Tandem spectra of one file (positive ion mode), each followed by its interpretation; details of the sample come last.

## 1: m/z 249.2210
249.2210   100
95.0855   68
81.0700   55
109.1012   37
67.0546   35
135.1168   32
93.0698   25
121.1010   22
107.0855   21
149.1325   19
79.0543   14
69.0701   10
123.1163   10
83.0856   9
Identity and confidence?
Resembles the [M+H-H2O]+ spectrum of FA 16:1 (m/z 237.2213); the precursor differs by +C. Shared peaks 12, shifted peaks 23. Ion formula C17H29O+. Observed at 6.0 min.
Peak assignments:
  67.0546 = C5H7+
  69.0701 = C5H9+
  79.0543 = C6H7+
  81.0700 = C6H9+
  83.0856 = C6H11+
  93.0698 = C7H9+
  95.0855 = C7H11+
  107.0855 = C8H11+
  109.1012 = C8H13+
  121.1010 = C9H13+
  123.1163 = C9H15+
  135.1168 = C10H15+
  149.1325 = C11H17+
  249.2210 = C17H29O+ precursor

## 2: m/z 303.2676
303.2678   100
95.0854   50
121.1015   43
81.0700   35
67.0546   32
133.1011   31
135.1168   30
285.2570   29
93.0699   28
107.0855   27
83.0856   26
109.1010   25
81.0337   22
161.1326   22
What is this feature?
Ion formula C21H35O+; adduct and structure open. (p = 1.00). Observed at 6.3 min.
Peak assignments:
  67.0546 = C5H7+
  81.0337 = C5H5O+
  81.0700 = C6H9+
  83.0856 = C6H11+
  93.0699 = C7H9+
  95.0854 = C7H11+
  107.0855 = C8H11+
  109.1010 = C8H13+
  121.1015 = C9H13+
  133.1011 = C10H13+
  135.1168 = C10H15+
  161.1326 = C12H17+
  285.2570 = C21H33+
  303.2678 = C21H35O+ precursor

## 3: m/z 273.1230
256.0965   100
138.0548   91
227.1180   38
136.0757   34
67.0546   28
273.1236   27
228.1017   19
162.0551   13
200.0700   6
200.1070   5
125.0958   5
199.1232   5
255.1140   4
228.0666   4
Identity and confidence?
Likely formula C15H16N2O3 ([M+H]+, ion C15H17N2O3+). (p = 0.85). Observed at 4.3 min.
Peak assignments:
  67.0546 = C5H7+
  125.0958 = C8H13O+
  136.0757 = C8H10NO+
  138.0548 = C7H8NO2+
  162.0551 = C9H8NO2+
  199.1232 = C13H15N2+
  200.0700 = C12H10NO2+
  200.1070 = C13H14NO+
  227.1180 = C14H15N2O+
  228.1017 = C14H14NO2+
  256.0965 = C15H14NO3+
  273.1236 = C15H17N2O3+ precursor

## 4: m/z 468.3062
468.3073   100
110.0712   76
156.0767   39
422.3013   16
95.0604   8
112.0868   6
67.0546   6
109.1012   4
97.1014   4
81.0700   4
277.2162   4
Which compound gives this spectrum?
Likely formula C24H41N3O6 ([M+H]+, ion C24H42N3O6+). (p = 0.95). Observed at 3.7 min.
Peak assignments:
  67.0546 = C5H7+
  81.0700 = C6H9+
  95.0604 = C5H7N2+
  97.1014 = C7H13+
  109.1012 = C8H13+
  110.0712 = C5H8N3+
  112.0868 = C5H10N3+
  156.0767 = C6H10N3O2+
  277.2162 = C18H29O2+
  422.3013 = C23H40N3O4+
  468.3073 = C24H42N3O6+ precursor

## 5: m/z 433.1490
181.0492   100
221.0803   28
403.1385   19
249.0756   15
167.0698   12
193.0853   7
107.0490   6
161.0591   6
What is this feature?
Likely formula C22H24O9 ([M+H]+, ion C22H25O9+). (p = 0.85). Observed at 3.8 min.
Peak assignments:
  107.0490 = C7H7O+
  161.0591 = C10H9O2+
  167.0698 = C9H11O3+
  181.0492 = C9H9O4+
  193.0853 = C11H13O3+
  221.0803 = C12H13O4+
  249.0756 = C13H13O5+
  403.1385 = C21H23O8+
Candidates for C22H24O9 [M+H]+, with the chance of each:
  C=C(C(=O)c1cc(OC)c(O)c(OC)c1)C(CO)C(=O)c1cc(OC)c(O)c(OC)c1 0.18
  COc1cc(C2OC(=O)C3C(c4cc(OC)c(O)c(OC)c4)OCC23)cc(OC)c1O (in silico) 0.09
  something else 0.73

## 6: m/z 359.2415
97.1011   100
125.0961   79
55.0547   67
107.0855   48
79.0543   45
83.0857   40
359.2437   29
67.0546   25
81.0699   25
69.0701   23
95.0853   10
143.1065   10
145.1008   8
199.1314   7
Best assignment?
Level 4: C19H34O6 | [M+H]+. Observed at 4.2 min.
Peak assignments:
  55.0547 = C4H7+
  67.0546 = C5H7+
  69.0701 = C5H9+
  79.0543 = C6H7+
  81.0699 = C6H9+
  83.0857 = C6H11+
  95.0853 = C7H11+
  97.1011 = C7H13+
  107.0855 = C8H11+
  125.0961 = C8H13O+
  143.1065 = C8H15O2+
  145.1008 = C11H13+
  359.2437 = C19H35O6+ precursor

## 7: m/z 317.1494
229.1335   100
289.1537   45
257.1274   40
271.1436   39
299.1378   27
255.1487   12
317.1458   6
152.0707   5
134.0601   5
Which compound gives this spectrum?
Likely formula C17H20N2O4 ([M+H]+, ion C17H21N2O4+). (p = 0.86). Observed at 3.7 min.
Peak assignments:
  134.0601 = C8H8NO+
  152.0707 = C8H10NO2+
  229.1335 = C14H17N2O+
  255.1487 = C16H19N2O+
  257.1274 = C15H17N2O2+
  271.1436 = C16H19N2O2+
  289.1537 = C16H21N2O3+
  317.1458 = C17H21N2O4+ precursor
Candidates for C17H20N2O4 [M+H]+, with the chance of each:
  CCC1=C(C)C(=O)NC1=Cc1[nH]c(C=O)c(CCC(=O)O)c1C (in silico) 0.11
  CCC1=C(C)C(=Cc2[nH]c(C=O)c(CCC(=O)O)c2C)NC1=O (in silico) 0.05
  something else 0.84

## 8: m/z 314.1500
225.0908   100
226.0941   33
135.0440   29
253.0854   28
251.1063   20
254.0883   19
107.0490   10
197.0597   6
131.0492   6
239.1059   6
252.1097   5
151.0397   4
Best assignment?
Not annotated. Observed at 3.8 min.

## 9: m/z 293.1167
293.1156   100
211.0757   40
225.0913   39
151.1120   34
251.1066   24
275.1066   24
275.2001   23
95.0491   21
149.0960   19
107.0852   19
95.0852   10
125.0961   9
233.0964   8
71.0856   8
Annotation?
Ion formula C19H17O3+; adduct and structure open. (p = 0.97). Observed at 5.1 min.
Peak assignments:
  95.0491 = C6H7O+
  95.0852 = C7H11+
  107.0852 = C8H11+
  211.0757 = C14H11O2+
  225.0913 = C15H13O2+
  233.0964 = C17H13O+
  251.1066 = C17H15O2+
  275.1066 = C19H15O2+
  293.1156 = C19H17O3+ precursor

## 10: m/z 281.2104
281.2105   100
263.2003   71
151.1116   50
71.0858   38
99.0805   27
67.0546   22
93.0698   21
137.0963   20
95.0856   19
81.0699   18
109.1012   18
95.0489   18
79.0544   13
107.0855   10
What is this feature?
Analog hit: FA 18:2;O | [M+H]+ | delta -16.0313 | -CH4. (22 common, 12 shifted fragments) That gives C17H28O3 ([M+H]+). The link is tentative. Observed at 5.6 min.
Peak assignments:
  67.0546 = C5H7+
  71.0858 = C5H11+
  79.0544 = C6H7+
  81.0699 = C6H9+
  93.0698 = C7H9+
  95.0489 = C6H7O+
  95.0856 = C7H11+
  99.0805 = C6H11O+
  107.0855 = C8H11+
  109.1012 = C8H13+
  137.0963 = C9H13O+
  151.1116 = C10H15O+
  263.2003 = C17H27O2+
  281.2105 = C17H29O3+ precursor

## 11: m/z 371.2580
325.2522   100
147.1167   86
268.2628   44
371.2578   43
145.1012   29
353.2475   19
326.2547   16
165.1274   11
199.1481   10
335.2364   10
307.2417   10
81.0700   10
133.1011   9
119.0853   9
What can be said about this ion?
Ion formula C24H35O3+; adduct and structure open. (p = 1.00). Observed at 5.5 min.
Peak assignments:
  81.0700 = C6H9+
  119.0853 = C9H11+
  133.1011 = C10H13+
  145.1012 = C11H13+
  147.1167 = C11H15+
  165.1274 = C11H17O+
  199.1481 = C15H19+
  307.2417 = C23H31+
  325.2522 = C23H33O+
  335.2364 = C24H31O+
  353.2475 = C24H33O2+
  371.2578 = C24H35O3+ precursor
Candidates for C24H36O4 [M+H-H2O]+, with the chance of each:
  3,12-Diketocholanic acid, CC(CCC(=O)O)C1CCC2C3CCC4CC(=O)CCC4(C)C3CC(=O)C12C 0.42
  something else 0.58

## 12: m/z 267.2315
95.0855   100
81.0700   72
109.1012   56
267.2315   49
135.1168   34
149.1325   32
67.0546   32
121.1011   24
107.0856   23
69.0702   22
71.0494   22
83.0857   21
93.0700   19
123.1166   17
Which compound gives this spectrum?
Ion formula C17H31O2+; adduct and structure open. (p = 0.99). Observed at 6.2 min.
Peak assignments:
  67.0546 = C5H7+
  69.0702 = C5H9+
  71.0494 = C4H7O+
  81.0700 = C6H9+
  83.0857 = C6H11+
  93.0700 = C7H9+
  95.0855 = C7H11+
  107.0856 = C8H11+
  109.1012 = C8H13+
  121.1011 = C9H13+
  123.1166 = C9H15+
  135.1168 = C10H15+
  149.1325 = C11H17+
  267.2315 = C17H31O2+ precursor

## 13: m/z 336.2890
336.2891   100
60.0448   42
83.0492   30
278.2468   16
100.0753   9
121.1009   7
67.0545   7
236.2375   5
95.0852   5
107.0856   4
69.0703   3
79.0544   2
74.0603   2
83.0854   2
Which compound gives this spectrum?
Ion formula C21H38NO2+; adduct and structure open. (p = 0.99). Observed at 5.5 min.
Peak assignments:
  60.0448 = C2H6NO+
  67.0545 = C5H7+
  69.0703 = C5H9+
  74.0603 = C3H8NO+
  79.0544 = C6H7+
  83.0492 = C5H7O+
  83.0854 = C6H11+
  95.0852 = C7H11+
  100.0753 = C5H10NO+
  107.0856 = C8H11+
  121.1009 = C9H13+
  236.2375 = C16H30N+
  278.2468 = C18H32NO+
  336.2891 = C21H38NO2+ precursor

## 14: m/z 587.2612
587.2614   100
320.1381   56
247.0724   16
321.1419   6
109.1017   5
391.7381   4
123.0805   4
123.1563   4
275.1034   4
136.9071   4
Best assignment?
Unknown. Observed at 6.1 min.

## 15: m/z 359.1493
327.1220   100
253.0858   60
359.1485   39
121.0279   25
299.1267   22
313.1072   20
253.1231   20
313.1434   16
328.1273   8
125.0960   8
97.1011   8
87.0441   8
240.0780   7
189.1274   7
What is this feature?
Likely formula C20H22O6 ([M+H]+, ion C20H23O6+). (p = 0.90). Observed at 3.8 min.
Peak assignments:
  87.0441 = C4H7O2+
  97.1011 = C7H13+
  121.0279 = C7H5O2+
  125.0960 = C8H13O+
  189.1274 = C13H17O+
  253.0858 = C16H13O3+
  253.1231 = C17H17O2+
  299.1267 = C18H19O4+
  313.1072 = C18H17O5+
  313.1434 = C19H21O4+
  327.1220 = C19H19O5+
  359.1485 = C20H23O6+ precursor
Candidates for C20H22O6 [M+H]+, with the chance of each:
  COc1cc(-c2cc3cc(CCCO)cc(OC)c3o2)cc(OC)c1O 0.49
  something else 0.51

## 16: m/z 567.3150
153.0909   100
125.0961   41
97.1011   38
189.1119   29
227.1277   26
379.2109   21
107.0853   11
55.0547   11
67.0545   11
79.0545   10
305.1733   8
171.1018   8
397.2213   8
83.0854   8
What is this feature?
Ion formula probably C30H47O10+. Another ion of the same compound would help confirm this. (p = 0.86). Observed at 5.6 min.
Peak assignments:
  55.0547 = C4H7+
  67.0545 = C5H7+
  79.0545 = C6H7+
  83.0854 = C6H11+
  97.1011 = C7H13+
  107.0853 = C8H11+
  125.0961 = C8H13O+
  153.0909 = C9H13O2+
  171.1018 = C9H15O3+
  189.1119 = C9H17O4+
  227.1277 = C12H19O4+
  379.2109 = C21H31O6+
  397.2213 = C21H33O7+

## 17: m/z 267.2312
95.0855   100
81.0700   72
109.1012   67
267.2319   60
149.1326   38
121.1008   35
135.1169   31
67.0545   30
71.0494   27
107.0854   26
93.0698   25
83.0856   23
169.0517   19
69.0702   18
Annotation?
Ion formula C17H31O2+; adduct and structure open. (p = 0.99). Observed at 5.6 min.
Peak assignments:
  67.0545 = C5H7+
  69.0702 = C5H9+
  71.0494 = C4H7O+
  81.0700 = C6H9+
  83.0856 = C6H11+
  93.0698 = C7H9+
  95.0855 = C7H11+
  107.0854 = C8H11+
  109.1012 = C8H13+
  121.1008 = C9H13+
  135.1169 = C10H15+
  149.1326 = C11H17+
  267.2319 = C17H31O2+ precursor

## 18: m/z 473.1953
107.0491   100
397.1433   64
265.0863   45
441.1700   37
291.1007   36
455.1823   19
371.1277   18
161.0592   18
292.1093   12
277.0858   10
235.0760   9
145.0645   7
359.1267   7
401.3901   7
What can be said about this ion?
Level 4: C29H29O6+. Observed at 5.6 min.
Peak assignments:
  107.0491 = C7H7O+
  145.0645 = C10H9O+
  161.0592 = C10H9O2+
  235.0760 = C16H11O2+
  265.0863 = C17H13O3+
  277.0858 = C18H13O3+
  291.1007 = C19H15O3+
  292.1093 = C19H16O3+•
  359.1267 = C23H19O4+
  371.1277 = C24H19O4+
  397.1433 = C26H21O4+
  441.1700 = C28H25O5+

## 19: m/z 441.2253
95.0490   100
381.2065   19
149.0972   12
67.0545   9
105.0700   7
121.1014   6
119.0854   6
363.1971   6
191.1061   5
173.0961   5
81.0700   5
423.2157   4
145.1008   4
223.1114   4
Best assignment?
Ion formula C26H33O6+; adduct and structure open. (p = 1.00). Observed at 4.1 min.
Peak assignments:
  67.0545 = C5H7+
  81.0700 = C6H9+
  95.0490 = C6H7O+
  105.0700 = C8H9+
  119.0854 = C9H11+
  121.1014 = C9H13+
  145.1008 = C11H13+
  173.0961 = C12H13O+
  191.1061 = C12H15O2+
  223.1114 = C16H15O+
  381.2065 = C24H29O4+
  423.2157 = C26H31O5+

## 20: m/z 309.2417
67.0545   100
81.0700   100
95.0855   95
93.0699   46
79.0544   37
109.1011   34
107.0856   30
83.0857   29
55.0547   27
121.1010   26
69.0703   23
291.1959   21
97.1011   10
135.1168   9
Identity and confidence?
Ion formula C19H33O3+; adduct and structure open. (p = 1.00). Observed at 6.0 min.
Peak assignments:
  55.0547 = C4H7+
  67.0545 = C5H7+
  69.0703 = C5H9+
  79.0544 = C6H7+
  81.0700 = C6H9+
  83.0857 = C6H11+
  93.0699 = C7H9+
  95.0855 = C7H11+
  97.1011 = C7H13+
  107.0856 = C8H11+
  109.1011 = C8H13+
  121.1010 = C9H13+
  135.1168 = C10H15+

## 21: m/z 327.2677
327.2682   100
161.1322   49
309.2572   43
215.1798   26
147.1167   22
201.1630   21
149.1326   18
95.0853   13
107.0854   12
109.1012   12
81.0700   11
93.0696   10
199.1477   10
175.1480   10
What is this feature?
Ion formula C23H35O+; adduct and structure open. Class: Steroids and steroid derivatives. (p = 1.00). Observed at 5.2 min.
Peak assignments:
  81.0700 = C6H9+
  93.0696 = C7H9+
  95.0853 = C7H11+
  107.0854 = C8H11+
  109.1012 = C8H13+
  147.1167 = C11H15+
  149.1326 = C11H17+
  161.1322 = C12H17+
  175.1480 = C13H19+
  199.1477 = C15H19+
  201.1630 = C15H21+
  215.1798 = C16H23+
  309.2572 = C23H33+
  327.2682 = C23H35O+ precursor
Candidates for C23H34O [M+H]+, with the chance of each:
  C=C1C=CCC23CCC4C(CCC5CC(O)CCC54C)C2CCC13 0.07
  C#CC(C)C1CCC2C3CC=C4CC(O)CCC4(C)C3CCC12C 0.06
  CC1CC(O)CC2CCC3=C4CCC5CCCCC5C4=CCC3C12 0.03
  something else 0.84

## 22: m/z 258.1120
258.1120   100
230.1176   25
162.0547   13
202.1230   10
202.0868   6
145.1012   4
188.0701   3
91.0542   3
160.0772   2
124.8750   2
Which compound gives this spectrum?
Ion formula C15H16NO3+; adduct and structure open. (p = 1.00). Observed at 4.4 min.
Peak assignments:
  91.0542 = C7H7+
  145.1012 = C11H13+
  162.0547 = C9H8NO2+
  188.0701 = C11H10NO2+
  202.0868 = C12H12NO2+
  202.1230 = C13H16NO+
  230.1176 = C14H16NO2+
  258.1120 = C15H16NO3+ precursor

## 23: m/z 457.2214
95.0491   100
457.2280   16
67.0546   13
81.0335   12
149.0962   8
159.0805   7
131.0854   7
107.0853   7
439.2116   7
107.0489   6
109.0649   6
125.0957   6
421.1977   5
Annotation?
Ion formula C26H33O7+; adduct and structure open. (p = 1.00). Observed at 4.1 min.
Peak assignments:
  67.0546 = C5H7+
  81.0335 = C5H5O+
  95.0491 = C6H7O+
  107.0489 = C7H7O+
  107.0853 = C8H11+
  109.0649 = C7H9O+
  125.0957 = C8H13O+
  131.0854 = C10H11+
  149.0962 = C10H13O+
  159.0805 = C11H11O+
  439.2116 = C26H31O6+

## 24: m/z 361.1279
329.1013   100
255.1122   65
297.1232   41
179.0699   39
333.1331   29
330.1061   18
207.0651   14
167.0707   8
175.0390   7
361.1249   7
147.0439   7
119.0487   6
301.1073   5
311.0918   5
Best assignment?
Ion formula C19H21O7+; adduct and structure open. (p = 0.98). Observed at 4.0 min.
Peak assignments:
  119.0487 = C8H7O+
  147.0439 = C9H7O2+
  167.0707 = C9H11O3+
  175.0390 = C10H7O3+
  179.0699 = C10H11O3+
  207.0651 = C11H11O4+
  301.1073 = C17H17O5+
  311.0918 = C18H15O5+
  329.1013 = C18H17O6+
  333.1331 = C18H21O6+
  361.1249 = C19H21O7+ precursor

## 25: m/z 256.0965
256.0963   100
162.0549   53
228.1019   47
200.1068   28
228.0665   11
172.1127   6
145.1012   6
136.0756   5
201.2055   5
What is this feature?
Ion formula C15H14NO3+; adduct and structure open. (p = 0.99). Observed at 4.3 min.
Peak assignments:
  136.0756 = C8H10NO+
  162.0549 = C9H8NO2+
  172.1127 = C12H14N+
  200.1068 = C13H14NO+
  228.1019 = C14H14NO2+
  256.0963 = C15H14NO3+ precursor

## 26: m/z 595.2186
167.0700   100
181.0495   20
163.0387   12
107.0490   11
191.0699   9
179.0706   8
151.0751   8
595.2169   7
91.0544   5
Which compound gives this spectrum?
Ion formula C32H35O11+; adduct and structure open. (p = 0.94). Observed at 4.7 min.
Peak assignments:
  91.0544 = C7H7+
  107.0490 = C7H7O+
  151.0751 = C9H11O2+
  163.0387 = C9H7O3+
  167.0700 = C9H11O3+
  179.0706 = C10H11O3+
  181.0495 = C9H9O4+
  191.0699 = C11H11O3+
  595.2169 = C32H35O11+ precursor

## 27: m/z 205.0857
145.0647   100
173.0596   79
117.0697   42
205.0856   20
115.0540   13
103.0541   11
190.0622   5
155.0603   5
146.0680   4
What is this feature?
Ion formula C12H13O3+; adduct and structure open. (p = 1.00). Observed at 3.8 min.
Peak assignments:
  103.0541 = C8H7+
  115.0540 = C9H7+
  117.0697 = C9H9+
  145.0647 = C10H9O+
  173.0596 = C11H9O2+
  205.0856 = C12H13O3+ precursor

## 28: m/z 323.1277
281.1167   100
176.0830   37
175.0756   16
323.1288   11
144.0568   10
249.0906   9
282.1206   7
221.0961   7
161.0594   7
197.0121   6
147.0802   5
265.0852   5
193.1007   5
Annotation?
Ion formula C20H19O4+; adduct and structure open. (p = 1.00). Observed at 4.3 min.
Peak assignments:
  144.0568 = C10H8O+•
  147.0802 = C10H11O+
  161.0594 = C10H9O2+
  175.0756 = C11H11O2+
  176.0830 = C11H12O2+•
  193.1007 = C15H13+
  221.0961 = C16H13O+
  249.0906 = C17H13O2+
  265.0852 = C17H13O3+
  281.1167 = C18H17O3+
  323.1288 = C20H19O4+ precursor
Candidates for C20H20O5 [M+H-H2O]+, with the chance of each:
  COc1cc2cc(c1OC)Oc1ccc(cc1)CCC(=O)OCC=C2 (in silico) 0.05
  COc1cc2cc(c1O)Oc1ccc(cc1)CCC(O)=CC(=O)CC2 0.04
  COc1c(O)cc2cc1Oc1ccc(cc1)CCC(=O)CC(O)C=C2 (in silico) 0.03
  something else 0.88

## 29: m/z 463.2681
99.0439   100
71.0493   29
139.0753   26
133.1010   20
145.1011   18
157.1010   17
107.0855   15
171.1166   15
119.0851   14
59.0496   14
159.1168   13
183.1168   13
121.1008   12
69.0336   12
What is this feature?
Ion formula C26H39O7+; adduct and structure open. (p = 1.00). Observed at 4.0 min.
Peak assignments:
  59.0496 = C3H7O+
  69.0336 = C4H5O+
  71.0493 = C4H7O+
  99.0439 = C5H7O2+
  107.0855 = C8H11+
  119.0851 = C9H11+
  121.1008 = C9H13+
  133.1010 = C10H13+
  139.0753 = C8H11O2+
  145.1011 = C11H13+
  157.1010 = C12H13+
  159.1168 = C12H15+
  171.1166 = C13H15+
  183.1168 = C14H15+

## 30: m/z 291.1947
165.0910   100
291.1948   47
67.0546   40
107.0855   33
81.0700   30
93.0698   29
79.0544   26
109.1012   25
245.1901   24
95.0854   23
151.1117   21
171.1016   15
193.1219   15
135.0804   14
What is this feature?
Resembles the [M+H-H2O]+ spectrum of FA 18:3;O (m/z 277.2162); the precursor differs by +O -H2. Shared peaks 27, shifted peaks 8. Ion formula C18H27O3+. Treat the relationship as a lead only. Observed at 6.2 min.
Peak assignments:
  67.0546 = C5H7+
  79.0544 = C6H7+
  81.0700 = C6H9+
  93.0698 = C7H9+
  95.0854 = C7H11+
  107.0855 = C8H11+
  109.1012 = C8H13+
  135.0804 = C9H11O+
  151.1117 = C10H15O+
  165.0910 = C10H13O2+
  193.1219 = C12H17O2+
  245.1901 = C17H25O+
  291.1948 = C18H27O3+ precursor

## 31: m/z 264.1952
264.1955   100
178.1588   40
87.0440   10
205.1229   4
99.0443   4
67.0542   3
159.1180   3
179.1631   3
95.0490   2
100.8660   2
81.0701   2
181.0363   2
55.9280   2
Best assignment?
Ion formula C16H26NO2+; adduct and structure open. (p = 0.98). Observed at 3.7 min.
Peak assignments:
  67.0542 = C5H7+
  81.0701 = C6H9+
  87.0440 = C4H7O2+
  95.0490 = C6H7O+
  99.0443 = C5H7O2+
  178.1588 = C12H20N+
  205.1229 = C13H17O2+
  264.1955 = C16H26NO2+ precursor

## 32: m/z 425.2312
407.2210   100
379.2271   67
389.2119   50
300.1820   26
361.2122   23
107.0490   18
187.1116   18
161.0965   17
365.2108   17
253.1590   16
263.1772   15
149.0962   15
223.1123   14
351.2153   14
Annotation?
Ion formula C26H33O5+; adduct and structure open. (p = 0.99). Observed at 4.0 min.
Peak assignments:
  107.0490 = C7H7O+
  149.0962 = C10H13O+
  161.0965 = C11H13O+
  187.1116 = C13H15O+
  223.1123 = C16H15O+
  253.1590 = C18H21O+
  365.2108 = C24H29O3+
  379.2271 = C25H31O3+
  389.2119 = C26H29O3+
  407.2210 = C26H31O4+

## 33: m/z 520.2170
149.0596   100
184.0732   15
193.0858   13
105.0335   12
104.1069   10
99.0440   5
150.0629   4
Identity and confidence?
Ion formula C26H34NO10+; adduct and structure open. Class: Benzene and substituted derivatives. (p = 0.99). Observed at 6.0 min.
Peak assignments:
  99.0440 = C5H7O2+
  105.0335 = C7H5O+
  149.0596 = C9H9O2+
  184.0732 = C9H12O4+•
  193.0858 = C11H13O3+

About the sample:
Organism: Homo sapiens
Mass spectrometer: Q Exactive
Study design: Human stool metabolomics from healthy adults sampled at baseline and during sleep restriction or sleep loss. Samples were collected at two visits, with repeated injections of each sample. Blanks, wash runs and a standard mix serve as controls.
Material: stool
Time: visit 2
Extract: ethanol-water (9:1)
Treatment: baseline (normal sleep)
Method: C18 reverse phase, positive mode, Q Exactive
Dataset: ONR Primary - Stool
Accession: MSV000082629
